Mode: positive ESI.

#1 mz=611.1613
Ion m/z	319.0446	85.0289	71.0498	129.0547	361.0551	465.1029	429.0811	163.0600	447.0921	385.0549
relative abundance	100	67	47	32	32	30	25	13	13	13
Composition C27H31O16+; not identified further. Class: Flavonoids. Confidence 0.99. Retention time: 4.5 min.
Assigned peaks: 71.0498: C4H7O+; 85.0289: C4H5O2+; 129.0547: C6H9O3+; 163.0600: C6H11O5+; 319.0446: C15H11O8+; 361.0551: C17H13O9+; 385.0549: C19H13O9+; 429.0811: C21H17O10+; 447.0921: C21H19O11+; 465.1029: C21H21O12+

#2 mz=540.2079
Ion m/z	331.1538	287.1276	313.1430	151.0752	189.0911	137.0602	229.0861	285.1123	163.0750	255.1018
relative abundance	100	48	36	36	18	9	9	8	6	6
C25H34NO12+; most likely C25H30O12 as [M+NH4]+. No structure assigned. Class: Stilbenes. Confidence 0.91. Retention time: 4.7 min.
Assigned peaks: 137.0602: C8H9O2+; 151.0752: C9H11O2+; 163.0750: C10H11O2+; 189.0911: C12H13O2+; 229.0861: C14H13O3+; 255.1018: C16H15O3+; 285.1123: C17H17O4+; 287.1276: C17H19O4+; 313.1430: C19H21O4+; 331.1538: C19H23O5+

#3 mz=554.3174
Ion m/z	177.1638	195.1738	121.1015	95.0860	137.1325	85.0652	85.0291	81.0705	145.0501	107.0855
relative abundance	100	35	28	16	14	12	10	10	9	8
C25H48NO12+; most likely C25H44O12 as [M+NH4]+. No structure assigned. Confidence 0.96. Retention time: 4.7 min.
Assigned peaks: 81.0705: C6H9+; 85.0291: C4H5O2+; 85.0652: C5H9O+; 95.0860: C7H11+; 107.0855: C8H11+; 121.1015: C9H13+; 137.1325: C10H17+; 145.0501: C6H9O4+; 177.1638: C13H21+; 195.1738: C13H23O+

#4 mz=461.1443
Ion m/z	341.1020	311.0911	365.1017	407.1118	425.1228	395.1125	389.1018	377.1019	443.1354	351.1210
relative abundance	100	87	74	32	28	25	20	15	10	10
C23H25O10+; most likely C23H24O10 as [M+H]+. No structure assigned. Confidence 0.99. Retention time: 4.8 min.
Assigned peaks: 311.0911: C18H15O5+; 341.1020: C19H17O6+; 365.1017: C21H17O6+ loss of C2H8O4; 377.1019: C22H17O6+ loss of CH8O4; 389.1018: C23H17O6+ loss of H8O4; 395.1125: C22H19O7+ loss of CH6O3; 407.1118: C23H19O7+ loss of 3 H2O; 425.1228: C23H21O8+ loss of 2 H2O; 443.1354: C23H23O9+ loss of H2O

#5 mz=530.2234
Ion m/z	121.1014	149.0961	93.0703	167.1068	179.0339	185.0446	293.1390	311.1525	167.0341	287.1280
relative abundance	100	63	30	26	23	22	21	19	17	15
C24H36NO12+; most likely C24H32O12 as [M+NH4]+. No structure assigned. Confidence 0.95. Retention time: 4.8 min.
Assigned peaks: 93.0703: C7H9+; 121.1014: C9H13+; 149.0961: C10H13O+; 167.0341: C8H7O4+; 167.1068: C10H15O2+; 179.0339: C9H7O4+; 185.0446: C8H9O5+; 287.1280: C17H19O4+; 293.1390: C16H21O5+

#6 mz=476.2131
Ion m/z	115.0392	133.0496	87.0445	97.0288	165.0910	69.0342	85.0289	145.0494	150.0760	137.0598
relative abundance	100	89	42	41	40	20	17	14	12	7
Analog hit: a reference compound | CC(C)=CCc1cc(OC2OC(COC3OCC(O)(CO)C3O)C(O)C(O)C2O)ccc1O | [M+NH4]+ | delta -14.0157 | -CH2. So [M+NH4]+ of C21H30O11. Reads as one CH2 fewer (demethylated form or lower homolog). The link is tentative. Retention time: 4.8 min.
Assigned peaks: 69.0342: C4H5O+; 85.0289: C4H5O2+; 87.0445: C4H7O2+; 97.0288: C5H5O2+; 115.0392: C5H7O3+; 133.0496: C5H9O4+; 145.0494: C6H9O4+; 150.0760: C5H12NO4+; 165.0910: C10H13O2+

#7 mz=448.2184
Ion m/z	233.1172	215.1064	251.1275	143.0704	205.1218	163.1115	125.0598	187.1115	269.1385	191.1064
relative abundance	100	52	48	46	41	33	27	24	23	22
C20H34NO10+; most likely C20H30O10 as [M+NH4]+. No structure assigned. Confidence 0.95. Retention time: 4.9 min.
Chance of each structure for C20H30O10 [M+NH4]+: CC(C=CC(=O)O)=CC=CCC(OC1OC(CO)C(O)C(O)C1O)C(C)CC(=O)O, p=41%; not listed, p=59%
Assigned peaks: 125.0598: C7H9O2+; 143.0704: C7H11O3+; 163.1115: C11H15O+; 187.1115: C13H15O+; 191.1064: C12H15O2+; 205.1218: C13H17O2+; 215.1064: C14H15O2+; 233.1172: C14H17O3+; 251.1275: C14H19O4+; 269.1385: C14H21O5+

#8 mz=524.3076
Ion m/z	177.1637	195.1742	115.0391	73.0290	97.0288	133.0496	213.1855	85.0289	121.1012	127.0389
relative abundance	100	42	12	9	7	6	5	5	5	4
C24H42O11, [M+NH4]+: CC(O)C=CC1C(C)CC(OC2OC(COC3OCC(O)(CO)C3O)C(O)C(O)C2O)CC1(C)C or an isomer (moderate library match). Retention time: 5.0 min.
Assigned peaks: 85.0289: C4H5O2+; 97.0288: C5H5O2+; 115.0391: C5H7O3+; 121.1012: C9H13+; 127.0389: C6H7O3+; 133.0496: C5H9O4+; 177.1637: C13H21+; 195.1742: C13H23O+

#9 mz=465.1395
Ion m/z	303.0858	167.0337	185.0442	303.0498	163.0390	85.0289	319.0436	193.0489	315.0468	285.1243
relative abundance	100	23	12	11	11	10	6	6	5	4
C22H25O11+; most likely C22H24O11 as [M+H]+. No structure assigned. Class: Flavonoids. Confidence 0.98. Retention time: 5.0 min.
Chance of each structure for C22H24O11 [M+H]+: COc1cc(O)c2c(c1)OC(c1ccc(OC3OC(CO)C(O)C(O)C3O)c(O)c1)CC2=O, p=12%; not listed, p=88%
Assigned peaks: 85.0289: C4H5O2+; 163.0390: C9H7O3+; 167.0337: C8H7O4+; 185.0442: C8H9O5+; 193.0489: C10H9O4+; 303.0498: C15H11O7+; 303.0858: C16H15O6+

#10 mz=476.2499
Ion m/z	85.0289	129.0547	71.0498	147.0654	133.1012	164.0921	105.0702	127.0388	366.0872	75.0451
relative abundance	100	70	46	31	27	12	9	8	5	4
C22H38NO10+; most likely C22H34O10 as [M+NH4]+. No structure assigned. Confidence 0.99. Retention time: 5.0 min.
Assigned peaks: 71.0498: C4H7O+; 75.0451: C3H7O2+; 85.0289: C4H5O2+; 105.0702: C8H9+; 127.0388: C6H7O3+; 129.0547: C6H9O3+; 133.1012: C10H13+; 147.0654: C6H11O4+; 164.0921: C6H14NO4+

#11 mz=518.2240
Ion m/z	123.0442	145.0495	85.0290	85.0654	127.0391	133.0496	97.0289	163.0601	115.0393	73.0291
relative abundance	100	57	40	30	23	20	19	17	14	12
C23H36NO12+; most likely C23H32O12 as [M+NH4]+. No structure assigned. Confidence 0.99. Retention time: 5.0 min.
Assigned peaks: 73.0291: C3H5O2+; 85.0290: C4H5O2+; 85.0654: C5H9O+; 97.0289: C5H5O2+; 115.0393: C5H7O3+; 123.0442: C7H7O2+; 127.0391: C6H7O3+; 133.0496: C5H9O4+; 145.0495: C6H9O4+; 163.0601: C6H11O5+

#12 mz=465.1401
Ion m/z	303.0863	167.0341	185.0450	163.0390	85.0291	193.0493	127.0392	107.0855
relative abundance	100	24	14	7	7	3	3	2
C22H25O11+; most likely C22H24O11 as [M+H]+. No structure assigned. Class: Flavonoids. Confidence 0.99. Retention time: 5.4 min.
Chance of each structure for C22H24O11 [M+H]+: COc1cc(O)c2c(c1)OC(c1ccc(OC3OC(CO)C(O)C(O)C3O)c(O)c1)CC2=O, p=12%; not listed, p=88%
Assigned peaks: 85.0291: C4H5O2+; 163.0390: C9H7O3+; 167.0341: C8H7O4+; 185.0450: C8H9O5+; 303.0863: C16H15O6+

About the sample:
Source: Operculicarya decaryi
Acquired on: Orbitrap Fusion
Study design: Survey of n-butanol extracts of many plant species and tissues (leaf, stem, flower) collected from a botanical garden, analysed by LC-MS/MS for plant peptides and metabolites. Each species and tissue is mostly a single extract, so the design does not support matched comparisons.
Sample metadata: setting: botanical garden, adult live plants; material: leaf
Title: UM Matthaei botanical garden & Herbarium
Tags: Plant peptides
